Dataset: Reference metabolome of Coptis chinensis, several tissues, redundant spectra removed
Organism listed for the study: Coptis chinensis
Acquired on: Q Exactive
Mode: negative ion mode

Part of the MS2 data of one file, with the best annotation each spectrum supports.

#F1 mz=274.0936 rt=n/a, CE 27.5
strong (>30%): 212.093 [C10H14NO4- loss of CH2O3] 274.094 [C11H16NO7- precursor] 146.082 [C6H12NO3-] 98.025 [C4H4NO2-]
medium (5-30%): 166.088 [C9H12NO2-] 230.103 [C10H16NO5- loss of CO2] 82.030 [C4H4NO-] 100.040 [C4H6NO2-] 184.098 [C9H14NO3- loss of C2H2O4] 128.108 [C7H14NO-] 115.004 [C4H3O4-] 156.103 [C8H14NO2-] 242.031 100.077 [C5H10NO-]
weak (<5%): 228.089 [C10H14NO5- loss of CH2O2] 71.014 [C3H3O2-]
Annotation?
C11H16NO7-; most likely C11H17NO7 as [M-H]-. No structure assigned.

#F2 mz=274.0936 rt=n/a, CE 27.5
strong (>30%): 212.093 [C10H14NO4- loss of CH2O3] 274.094 [C11H16NO7- precursor] 146.082 [C6H12NO3-] 98.025 [C4H4NO2-]
medium (5-30%): 166.088 [C9H12NO2-] 230.103 [C10H16NO5- loss of CO2] 82.030 [C4H4NO-] 100.040 [C4H6NO2-] 184.098 [C9H14NO3- loss of C2H2O4] 128.108 [C7H14NO-] 115.004 [C4H3O4-] 156.103 [C8H14NO2-] 242.031 100.077 [C5H10NO-]
weak (<5%): 228.089 [C10H14NO5- loss of CH2O2] 71.014 [C3H3O2-]
Annotation?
C11H16NO7-; most likely C11H17NO7 as [M-H]-. No structure assigned.

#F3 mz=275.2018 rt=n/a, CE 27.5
strong (>30%): 275.202 [C18H27O2- precursor]
medium (5-30%): 57.035 [C3H5O-] 123.082 [C8H11O-] 83.050 [C5H7O-] 233.191 [C16H25O- loss of C2H2O] 197.049 233.156 [C15H21O2- loss of C3H6]
weak (<5%): 97.066 [C6H9O-] 187.149 [C14H19- loss of C4H8O2] 215.181 [C16H23- loss of C2H4O2] 59.014 [C2H3O2-] 137.097 [C9H13O-] 257.192 [C18H25O- loss of H2O]
What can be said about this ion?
The ion is C18H27O2-.

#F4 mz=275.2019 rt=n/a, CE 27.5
strong (>30%): 275.202 [C18H27O2- precursor]
medium (5-30%): 231.212 [C17H27- loss of CO2]
weak (<5%): 59.014 [C2H3O2-] 72.103 177.166 [C13H21- loss of C5H6O2] 73.957 192.820 200.010
Which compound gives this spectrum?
The ion is C18H27O2-. Class: Fatty Acyls.

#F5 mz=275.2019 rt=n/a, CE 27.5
strong (>30%): 275.202 [C18H27O2- precursor] 57.035 [C3H5O-]
medium (5-30%): 123.081 [C8H11O-] 187.149 [C14H19- loss of C4H8O2] 83.050 [C5H7O-] 233.191 [C16H25O- loss of C2H2O]
weak (<5%): 137.097 [C9H13O-] 257.190 [C18H25O- loss of H2O] 197.049 205.161 [C14H21O- loss of C4H6O] 215.179 121.066 [C8H9O-] 241.160 [C17H21O- loss of CH6O] 68.922 115.095
What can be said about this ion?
The ion is C18H27O2-.
